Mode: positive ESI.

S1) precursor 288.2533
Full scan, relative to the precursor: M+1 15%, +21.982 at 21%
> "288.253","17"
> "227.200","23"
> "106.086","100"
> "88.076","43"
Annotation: Putatively Lauryl diethanolamide (C16H33NO3, [M+H]+): C(CO)N(CCO)C(=O)CCCCCCCCCCC The spectrum does not place double bonds or branches. Class: Lipids and lipid-like molecules > Fatty Acyls. RT = 23.3 min Collision energy 30.
Peak formulas, by exact mass: 88.076 C4H10NO+; 106.086 C4H12NO2+ (loss of C12H22O); 227.200 C14H27O2+ (loss of C2H7NO); 288.253 C16H34NO3+ (precursor)

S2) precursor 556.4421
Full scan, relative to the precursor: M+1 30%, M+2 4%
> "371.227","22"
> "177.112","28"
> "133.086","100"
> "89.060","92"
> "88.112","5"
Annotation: Ion formula C28H62NO9+; adduct and structure open. Class: Organooxygen compounds. RT = 23.0 min Collision energy 30.
Peak formulas, by exact mass: 89.060 C4H9O2+; 133.086 C6H13O3+; 177.112 C8H17O4+; 371.227 C16H35O9+ (loss of C12H27N)

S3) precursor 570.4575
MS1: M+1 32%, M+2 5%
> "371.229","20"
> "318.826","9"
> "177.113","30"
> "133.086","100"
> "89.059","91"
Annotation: Likely formula C29H60O9 ([M+NH4]+, ion C29H64NO9+). Class: Organooxygen compounds. RT = 23.3 min Collision energy 30.
Candidates for C29H60O9 [M+NH4]+, with the chance of each: CCCCCCCCCCCC(C)OCCOCCOCCOCCOCCOCCOCCOCCO 26%; CCCCCCCCCCCCCOCCOCCOCCOCCOCCOCCOCCOCCO 14%; CCCCCCCCCCC(CC)OCCOCCOCCOCCOCCOCCOCCOCCO (in silico) 4%; CCCCCCC(CCCCCC)OCCOCCOCCOCCOCCOCCOCCOCCO (in silico) 3%; none of these 53%
Peak formulas, by exact mass: 89.059 C4H9O2+; 133.086 C6H13O3+

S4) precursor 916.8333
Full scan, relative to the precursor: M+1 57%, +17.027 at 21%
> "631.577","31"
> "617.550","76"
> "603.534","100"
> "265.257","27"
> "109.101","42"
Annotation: triacylglycerol; TG 55:3; C58H106O6; [M+NH4]+. RT = 23.0 min Collision energy 30.
Peak formulas, by exact mass: 109.101 C8H13+; 603.534 C39H71O4+; 617.550 C40H73O4+

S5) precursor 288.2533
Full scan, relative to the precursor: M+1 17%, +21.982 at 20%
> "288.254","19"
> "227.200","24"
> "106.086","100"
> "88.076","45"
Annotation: Level 2: Lauryl diethanolamide | C16H33NO3 | [M+H]+ | CCCCCCCCCCCC(=O)N(CCO)CCO Chain, branch and double-bond positions are not determined. Belongs to Lipids and lipid-like molecules > Fatty Acyls. RT = 23.1 min Collision energy 30.
Peak formulas, by exact mass: 88.076 C4H10NO+; 106.086 C4H12NO2+ (loss of C12H22O); 227.200 C14H27O2+ (loss of C2H7NO); 288.254 C16H34NO3+ (precursor)

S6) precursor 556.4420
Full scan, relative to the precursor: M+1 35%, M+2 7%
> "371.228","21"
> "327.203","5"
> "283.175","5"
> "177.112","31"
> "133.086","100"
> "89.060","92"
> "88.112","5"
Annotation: Ion formula C28H62NO9+; adduct and structure open. Class: Organooxygen compounds. RT = 23.0 min Collision energy 30.
Peak formulas, by exact mass: 89.060 C4H9O2+; 133.086 C6H13O3+; 177.112 C8H17O4+; 283.175 C12H27O7+; 371.228 C16H35O9+ (loss of C12H27N)

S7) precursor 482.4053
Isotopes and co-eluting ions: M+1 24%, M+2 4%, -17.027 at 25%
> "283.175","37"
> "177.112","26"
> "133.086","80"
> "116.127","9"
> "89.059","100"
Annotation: Likely formula C25H52O7 ([M+NH4]+, ion C25H56NO7+). Class: Organooxygen compounds. RT = 23.0 min Collision energy 30.
Candidates for C25H52O7 [M+NH4]+, with the chance of each: CCCCCCCCCCCCCOCCOCCOCCOCCOCCOCCO 28%; CCCCCCCCCCCC(C)OCCOCCOCCOCCOCCOCCO (in silico) 6%; none of these 66%
Peak formulas, by exact mass: 283.175 C12H27O7+ (loss of C13H29N)

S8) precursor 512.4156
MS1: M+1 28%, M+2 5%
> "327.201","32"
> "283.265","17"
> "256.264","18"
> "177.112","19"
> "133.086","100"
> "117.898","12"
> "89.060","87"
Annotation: Likely formula C26H54O8 ([M+NH4]+, ion C26H58NO8+). Class: Organooxygen compounds. RT = 23.0 min Collision energy 30.
Candidates for C26H54O8 [M+NH4]+, with the chance of each: Dodecylheptaglycol, CCCCCCCCCCCCOCCOCCOCCOCCOCCOCCOCCO 30%; CCCCCCCCCCC(C)OCCOCCOCCOCCOCCOCCOCCO (in silico) 5%; none of these 65%
Peak formulas, by exact mass: 89.060 C4H9O2+; 133.086 C6H13O3+; 177.112 C8H17O4+; 256.264 C16H34NO+; 327.201 C14H31O8+ (loss of C12H27N)

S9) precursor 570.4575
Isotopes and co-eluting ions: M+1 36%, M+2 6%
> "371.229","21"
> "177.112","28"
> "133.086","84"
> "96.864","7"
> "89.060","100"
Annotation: Likely formula C29H60O9 ([M+NH4]+, ion C29H64NO9+). Class: Organooxygen compounds. RT = 23.2 min Collision energy 30.
Candidates for C29H60O9 [M+NH4]+, with the chance of each: CCCCCCCCCCCC(C)OCCOCCOCCOCCOCCOCCOCCOCCO 26%; CCCCCCCCCCCCCOCCOCCOCCOCCOCCOCCOCCOCCO 14%; CCCCCCCCCCC(CC)OCCOCCOCCOCCOCCOCCOCCOCCO (in silico) 4%; CCCCCCC(CCCCCC)OCCOCCOCCOCCOCCOCCOCCOCCO (in silico) 3%; none of these 53%
Peak formulas, by exact mass: 89.060 C4H9O2+; 133.086 C6H13O3+; 177.112 C8H17O4+

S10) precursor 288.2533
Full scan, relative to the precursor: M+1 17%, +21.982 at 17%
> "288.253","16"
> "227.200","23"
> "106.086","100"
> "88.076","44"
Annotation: C16H33NO3, seen as [M+H]+. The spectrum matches Lauryl diethanolamide, OCCN(CCO)C(=O)CCCCCCCCCCC (MSI level 2). Chain isomers are possible. (Lipids and lipid-like molecules / Fatty Acyls). RT = 23.0 min Collision energy 30.
Peak formulas, by exact mass: 88.076 C4H10NO+; 106.086 C4H12NO2+ (loss of C12H22O); 227.200 C14H27O2+ (loss of C2H7NO); 288.253 C16H34NO3+ (precursor)

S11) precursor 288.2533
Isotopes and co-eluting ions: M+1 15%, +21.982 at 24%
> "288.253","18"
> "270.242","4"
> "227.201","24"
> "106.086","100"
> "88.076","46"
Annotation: Putatively Lauryl diethanolamide (C16H33NO3, [M+H]+): CCCCCCCCCCCC(=O)N(CCO)CCO The spectrum does not place double bonds or branches. (Lipids and lipid-like molecules > Fatty Acyls). RT = 23.4 min Collision energy 30.
Peak formulas, by exact mass: 88.076 C4H10NO+; 106.086 C4H12NO2+ (loss of C12H22O); 227.201 C14H27O2+ (loss of C2H7NO); 270.242 C16H32NO2+ (loss of H2O); 288.253 C16H34NO3+ (precursor)

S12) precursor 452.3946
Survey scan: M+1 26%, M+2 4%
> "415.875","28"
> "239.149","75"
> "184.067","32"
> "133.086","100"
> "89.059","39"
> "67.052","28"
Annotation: Likely formula C24H50O6 ([M+NH4]+, ion C24H54NO6+). Class: Organooxygen compounds. RT = 23.3 min Collision energy 30.
Candidates for C24H50O6 [M+NH4]+, with the chance of each: CCCCCCCCCCCCCCOCCOCCOCCOCCOCCO 30%; CCCCCCCCCCCCC(C)OCCOCCOCCOCCOCCO (in silico) 6%; CCCCCCCCCCCC(CC)OCCOCCOCCOCCOCCO (in silico) 3%; none of these 61%
Peak formulas, by exact mass: 239.149 C10H23O6+

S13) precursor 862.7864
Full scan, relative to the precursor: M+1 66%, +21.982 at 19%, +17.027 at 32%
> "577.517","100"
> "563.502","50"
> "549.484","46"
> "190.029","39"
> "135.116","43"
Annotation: Likely formula C54H100O6 ([M+NH4]+, ion C54H104NO6+). Class: Glycerolipids. RT = 23.0 min Collision energy 30.
Peak formulas, by exact mass: 135.116 C10H15+; 563.502 C36H67O4+; 577.517 C37H69O4+

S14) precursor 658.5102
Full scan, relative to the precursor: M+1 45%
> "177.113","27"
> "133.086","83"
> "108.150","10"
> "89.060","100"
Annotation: Likely formula C33H68O11 ([M+NH4]+, ion C33H72NO11+). Class: Organooxygen compounds. RT = 22.9 min Collision energy 30.
Candidates for C33H68O11 [M+NH4]+, with the chance of each: C13-Alcohol-10-ethoxylate, CCCCCCCCCCCCCOCCOCCOCCOCCOCCOCCOCCOCCOCCOCCO 30%; CC(C)CCCCCCCCCCOCCOCCOCCOCCOCCOCCOCCOCCOCCOCCO 4%; none of these 66%
Peak formulas, by exact mass: 89.060 C4H9O2+; 133.086 C6H13O3+

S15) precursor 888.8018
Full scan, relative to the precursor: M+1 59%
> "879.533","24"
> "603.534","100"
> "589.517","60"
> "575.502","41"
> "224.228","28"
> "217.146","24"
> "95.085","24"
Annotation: Ion formula C56H106NO6+; adduct and structure open. Class: Glycerolipids. RT = 23.0 min Collision energy 30.
Peak formulas, by exact mass: 95.085 C7H11+; 217.146 C14H19NO+•; 575.502 C37H67O4+; 589.517 C38H69O4+; 603.534 C39H71O4+

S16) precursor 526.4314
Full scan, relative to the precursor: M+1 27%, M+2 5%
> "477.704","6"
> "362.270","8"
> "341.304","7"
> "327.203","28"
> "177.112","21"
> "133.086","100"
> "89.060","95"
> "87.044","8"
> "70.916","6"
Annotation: Likely formula C27H56O8 ([M+NH4]+, ion C27H60NO8+). Class: Organooxygen compounds. RT = 23.1 min Collision energy 30.
Candidates for C27H56O8 [M+NH4]+, with the chance of each: CCCCCCCCCCCCCOCCOCCOCCOCCOCCOCCOCCO 19%; CCCCCCCCCCCC(C)OCCOCCOCCOCCOCCOCCOCCO (in silico) 10%; none of these 71%
Peak formulas, by exact mass: 87.044 C4H7O2+

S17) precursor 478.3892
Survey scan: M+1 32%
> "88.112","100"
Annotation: Ion formula C29H52NO4+; adduct and structure open. Class: Steroids and steroid derivatives. RT = 23.0 min Collision energy 30.
Peak formulas, by exact mass: 88.112 C5H14N+

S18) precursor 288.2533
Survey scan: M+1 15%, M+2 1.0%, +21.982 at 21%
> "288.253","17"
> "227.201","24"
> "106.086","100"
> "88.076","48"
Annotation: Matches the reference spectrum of Lauryl diethanolamide. Formula C16H33NO3, ion [M+H]+, structure CCCCCCCCCCCC(=O)N(CCO)CCO. The spectrum does not place double bonds or branches. (Lipids and lipid-like molecules > Fatty Acyls). RT = 23.2 min Collision energy 30.
Peak formulas, by exact mass: 88.076 C4H10NO+; 106.086 C4H12NO2+ (loss of C12H22O); 227.201 C14H27O2+ (loss of C2H7NO); 288.253 C16H34NO3+ (precursor)

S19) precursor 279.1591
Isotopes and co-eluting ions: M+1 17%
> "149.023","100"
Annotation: Ion formula C16H23O4+; adduct and structure open. Class: Benzene and substituted derivatives. RT = 23.1 min Collision energy 30.
Peak formulas, by exact mass: 149.023 C8H5O3+ (loss of C8H18O)

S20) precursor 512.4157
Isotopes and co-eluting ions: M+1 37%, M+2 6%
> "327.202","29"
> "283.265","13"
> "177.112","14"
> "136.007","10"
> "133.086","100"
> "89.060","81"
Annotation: Likely formula C26H54O8 ([M+NH4]+, ion C26H58NO8+). Class: Organooxygen compounds. RT = 23.3 min Collision energy 30.
Candidates for C26H54O8 [M+NH4]+, with the chance of each: Dodecylheptaglycol, CCCCCCCCCCCCOCCOCCOCCOCCOCCOCCOCCO 30%; CCCCCCCCCCC(C)OCCOCCOCCOCCOCCOCCOCCO (in silico) 5%; none of these 65%
Peak formulas, by exact mass: 89.060 C4H9O2+; 133.086 C6H13O3+; 177.112 C8H17O4+

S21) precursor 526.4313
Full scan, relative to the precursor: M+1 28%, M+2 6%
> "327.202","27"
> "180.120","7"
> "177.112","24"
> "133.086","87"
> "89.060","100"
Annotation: Likely formula C27H56O8 ([M+NH4]+, ion C27H60NO8+). Class: Organooxygen compounds. RT = 23.2 min Collision energy 30.
Candidates for C27H56O8 [M+NH4]+, with the chance of each: CCCCCCCCCCCCCOCCOCCOCCOCCOCCOCCOCCO 19%; CCCCCCCCCCCC(C)OCCOCCOCCOCCOCCOCCOCCO (in silico) 10%; none of these 71%

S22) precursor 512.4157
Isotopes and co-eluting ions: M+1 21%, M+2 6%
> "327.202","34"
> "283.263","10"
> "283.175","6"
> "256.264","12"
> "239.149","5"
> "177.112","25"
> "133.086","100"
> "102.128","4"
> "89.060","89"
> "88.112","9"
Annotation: Likely formula C26H54O8 ([M+NH4]+, ion C26H58NO8+). Class: Organooxygen compounds. RT = 23.2 min Collision energy 30.
Candidates for C26H54O8 [M+NH4]+, with the chance of each: Dodecylheptaglycol, CCCCCCCCCCCCOCCOCCOCCOCCOCCOCCOCCO 30%; CCCCCCCCCCC(C)OCCOCCOCCOCCOCCOCCOCCO (in silico) 5%; none of these 65%
Peak formulas, by exact mass: 89.060 C4H9O2+; 133.086 C6H13O3+; 177.112 C8H17O4+; 239.149 C10H23O6+; 256.264 C16H34NO+; 283.175 C12H27O7+; 327.202 C14H31O8+ (loss of C12H27N)

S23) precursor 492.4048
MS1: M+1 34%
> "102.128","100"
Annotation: Ion formula probably C30H54NO4+. RT = 23.2 min Collision energy 30.
Peak formulas, by exact mass: 102.128 C6H16N+

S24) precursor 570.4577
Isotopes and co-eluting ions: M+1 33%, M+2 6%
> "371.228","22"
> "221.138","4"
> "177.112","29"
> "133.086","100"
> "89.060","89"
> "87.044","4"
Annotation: Likely formula C29H60O9 ([M+NH4]+, ion C29H64NO9+). Class: Organooxygen compounds. RT = 23.1 min Collision energy 30.
Candidates for C29H60O9 [M+NH4]+, with the chance of each: CCCCCCCCCCCC(C)OCCOCCOCCOCCOCCOCCOCCOCCO 26%; CCCCCCCCCCCCCOCCOCCOCCOCCOCCOCCOCCOCCO 14%; CCCCCCCCCCC(CC)OCCOCCOCCOCCOCCOCCOCCOCCO (in silico) 4%; CCCCCCC(CCCCCC)OCCOCCOCCOCCOCCOCCOCCOCCO (in silico) 3%; none of these 53%
Peak formulas, by exact mass: 87.044 C4H7O2+; 89.060 C4H9O2+; 133.086 C6H13O3+; 177.112 C8H17O4+; 221.138 C10H21O5+; 371.228 C16H35O9+ (loss of C13H29N)

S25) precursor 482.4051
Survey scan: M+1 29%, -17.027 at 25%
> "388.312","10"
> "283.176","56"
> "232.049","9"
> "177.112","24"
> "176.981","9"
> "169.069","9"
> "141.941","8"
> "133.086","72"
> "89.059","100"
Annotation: Likely formula C25H52O7 ([M+NH4]+, ion C25H56NO7+). Class: Organooxygen compounds. RT = 23.3 min Collision energy 30.
Candidates for C25H52O7 [M+NH4]+, with the chance of each: CCCCCCCCCCCCCOCCOCCOCCOCCOCCOCCO 28%; CCCCCCCCCCCC(C)OCCOCCOCCOCCOCCOCCO (in silico) 6%; none of these 66%

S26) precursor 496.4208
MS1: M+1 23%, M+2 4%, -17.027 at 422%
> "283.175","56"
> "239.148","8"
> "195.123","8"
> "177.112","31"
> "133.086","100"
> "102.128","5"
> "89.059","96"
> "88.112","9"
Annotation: Likely formula C26H54O7 ([M+NH4]+, ion C26H58NO7+). Class: Organooxygen compounds. RT = 23.0 min Collision energy 30.
Candidates for C26H54O7 [M+NH4]+, with the chance of each: 3,6,9,12,15,18-Hexaoxadotriacontan-1-ol, CCCCCCCCCCCCCCOCCOCCOCCOCCOCCOCCO 30%; CCCCCCCCCCCCC(C)OCCOCCOCCOCCOCCOCCO (in silico) 7%; none of these 63%
Peak formulas, by exact mass: 195.123 C8H19O5+; 239.148 C10H23O6+; 283.175 C12H27O7+

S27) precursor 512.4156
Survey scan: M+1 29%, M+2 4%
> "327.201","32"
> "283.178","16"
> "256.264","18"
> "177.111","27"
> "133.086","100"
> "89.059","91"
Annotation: Likely formula C26H54O8 ([M+NH4]+, ion C26H58NO8+). Class: Organooxygen compounds. RT = 23.1 min Collision energy 30.
Candidates for C26H54O8 [M+NH4]+, with the chance of each: Dodecylheptaglycol, CCCCCCCCCCCCOCCOCCOCCOCCOCCOCCOCCO 30%; CCCCCCCCCCC(C)OCCOCCOCCOCCOCCOCCOCCO (in silico) 5%; none of these 65%
Peak formulas, by exact mass: 89.059 C4H9O2+; 133.086 C6H13O3+; 177.111 C8H17O4+; 256.264 C16H34NO+; 327.201 C14H31O8+ (loss of C12H27N)

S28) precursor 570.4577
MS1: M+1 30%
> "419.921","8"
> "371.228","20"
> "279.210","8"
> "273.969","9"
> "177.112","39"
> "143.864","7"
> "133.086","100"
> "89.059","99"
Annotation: Likely formula C29H60O9 ([M+NH4]+, ion C29H64NO9+). Class: Organooxygen compounds. RT = 23.0 min Collision energy 30.
Candidates for C29H60O9 [M+NH4]+, with the chance of each: CCCCCCCCCCCC(C)OCCOCCOCCOCCOCCOCCOCCOCCO 26%; CCCCCCCCCCCCCOCCOCCOCCOCCOCCOCCOCCOCCO 14%; CCCCCCCCCCC(CC)OCCOCCOCCOCCOCCOCCOCCOCCO (in silico) 4%; CCCCCCC(CCCCCC)OCCOCCOCCOCCOCCOCCOCCOCCO (in silico) 3%; none of these 53%
Peak formulas, by exact mass: 89.059 C4H9O2+; 133.086 C6H13O3+; 177.112 C8H17O4+; 279.210 C21H27+

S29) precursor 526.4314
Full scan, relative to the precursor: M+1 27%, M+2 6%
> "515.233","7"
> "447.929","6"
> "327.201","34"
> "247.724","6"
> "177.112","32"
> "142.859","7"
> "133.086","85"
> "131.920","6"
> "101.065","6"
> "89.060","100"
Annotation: Likely formula C27H56O8 ([M+NH4]+, ion C27H60NO8+). Class: Organooxygen compounds. RT = 23.0 min Collision energy 30.
Candidates for C27H56O8 [M+NH4]+, with the chance of each: CCCCCCCCCCCCCOCCOCCOCCOCCOCCOCCOCCO 19%; CCCCCCCCCCCC(C)OCCOCCOCCOCCOCCOCCOCCO (in silico) 10%; none of these 71%
Peak formulas, by exact mass: 327.201 C14H31O8+ (loss of C13H29N)

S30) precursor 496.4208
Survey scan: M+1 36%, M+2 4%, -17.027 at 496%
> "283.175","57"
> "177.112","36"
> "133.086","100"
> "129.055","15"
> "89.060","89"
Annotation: Likely formula C26H54O7 ([M+NH4]+, ion C26H58NO7+). Class: Organooxygen compounds. RT = 23.2 min Collision energy 30.
Candidates for C26H54O7 [M+NH4]+, with the chance of each: 3,6,9,12,15,18-Hexaoxadotriacontan-1-ol, CCCCCCCCCCCCCCOCCOCCOCCOCCOCCOCCO 30%; CCCCCCCCCCCCC(C)OCCOCCOCCOCCOCCOCCO (in silico) 7%; none of these 63%
Peak formulas, by exact mass: 129.055 C6H9O3+; 283.175 C12H27O7+

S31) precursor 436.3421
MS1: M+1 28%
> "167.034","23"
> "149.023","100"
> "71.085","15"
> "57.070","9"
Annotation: Likely formula C26H42O4 ([M+NH4]+, ion C26H46NO4+). Class: Benzene and substituted derivatives. RT = 23.1 min Collision energy 30.
Peak formulas, by exact mass: 57.070 C4H9+; 71.085 C5H11+; 149.023 C8H5O3+; 167.034 C8H7O4+

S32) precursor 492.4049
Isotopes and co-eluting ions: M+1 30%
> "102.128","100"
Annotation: Ion formula probably C30H54NO4+. RT = 23.0 min Collision energy 30.
Peak formulas, by exact mass: 102.128 C6H16N+

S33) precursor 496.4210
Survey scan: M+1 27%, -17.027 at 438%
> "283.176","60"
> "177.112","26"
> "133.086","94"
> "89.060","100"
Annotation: Likely formula C26H54O7 ([M+NH4]+, ion C26H58NO7+). Class: Organooxygen compounds. RT = 23.1 min Collision energy 30.
Candidates for C26H54O7 [M+NH4]+, with the chance of each: 3,6,9,12,15,18-Hexaoxadotriacontan-1-ol, CCCCCCCCCCCCCCOCCOCCOCCOCCOCCOCCO 30%; CCCCCCCCCCCCC(C)OCCOCCOCCOCCOCCOCCO (in silico) 7%; none of these 63%

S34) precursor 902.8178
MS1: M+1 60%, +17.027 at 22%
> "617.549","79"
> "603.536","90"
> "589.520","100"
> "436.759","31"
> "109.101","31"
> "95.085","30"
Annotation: triacylglycerol; TG 54:3; C57H104O6; [M+NH4]+. Sum composition; the individual chains are not resolved. RT = 22.9 min Collision energy 30.
Peak formulas, by exact mass: 95.085 C7H11+; 109.101 C8H13+; 617.549 C40H73O4+

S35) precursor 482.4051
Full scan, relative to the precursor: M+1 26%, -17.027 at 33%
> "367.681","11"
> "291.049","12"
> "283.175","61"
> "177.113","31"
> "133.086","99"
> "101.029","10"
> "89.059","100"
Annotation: Likely formula C25H52O7 ([M+NH4]+, ion C25H56NO7+). Class: Organooxygen compounds. RT = 23.1 min Collision energy 30.
Candidates for C25H52O7 [M+NH4]+, with the chance of each: CCCCCCCCCCCCCOCCOCCOCCOCCOCCOCCO 28%; CCCCCCCCCCCC(C)OCCOCCOCCOCCOCCOCCO (in silico) 6%; none of these 66%
Peak formulas, by exact mass: 283.175 C12H27O7+ (loss of C13H29N)

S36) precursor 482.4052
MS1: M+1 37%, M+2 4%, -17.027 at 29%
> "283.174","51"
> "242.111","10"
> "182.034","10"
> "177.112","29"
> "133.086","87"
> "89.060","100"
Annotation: Likely formula C25H52O7 ([M+NH4]+, ion C25H56NO7+). Class: Organooxygen compounds. RT = 23.2 min Collision energy 30.
Candidates for C25H52O7 [M+NH4]+, with the chance of each: CCCCCCCCCCCCCOCCOCCOCCOCCOCCOCCO 28%; CCCCCCCCCCCC(C)OCCOCCOCCOCCOCCOCCO (in silico) 6%; none of these 66%
Peak formulas, by exact mass: 283.174 C12H27O7+ (loss of C13H29N)

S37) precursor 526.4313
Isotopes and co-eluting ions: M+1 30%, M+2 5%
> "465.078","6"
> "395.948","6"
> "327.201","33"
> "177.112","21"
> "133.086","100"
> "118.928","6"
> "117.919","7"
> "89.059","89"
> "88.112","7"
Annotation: Likely formula C27H56O8 ([M+NH4]+, ion C27H60NO8+). Class: Organooxygen compounds. RT = 23.3 min Collision energy 30.
Candidates for C27H56O8 [M+NH4]+, with the chance of each: CCCCCCCCCCCCCOCCOCCOCCOCCOCCOCCOCCO 19%; CCCCCCCCCCCC(C)OCCOCCOCCOCCOCCOCCOCCO (in silico) 10%; none of these 71%
Peak formulas, by exact mass: 327.201 C14H31O8+ (loss of C13H29N)

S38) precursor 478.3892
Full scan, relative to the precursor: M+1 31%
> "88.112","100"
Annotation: Ion formula C29H52NO4+; adduct and structure open. Class: Steroids and steroid derivatives. RT = 23.1 min Collision energy 30.
Peak formulas, by exact mass: 88.112 C5H14N+

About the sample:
Instrument: Thermo Orbitrap ID-X Tribrid
This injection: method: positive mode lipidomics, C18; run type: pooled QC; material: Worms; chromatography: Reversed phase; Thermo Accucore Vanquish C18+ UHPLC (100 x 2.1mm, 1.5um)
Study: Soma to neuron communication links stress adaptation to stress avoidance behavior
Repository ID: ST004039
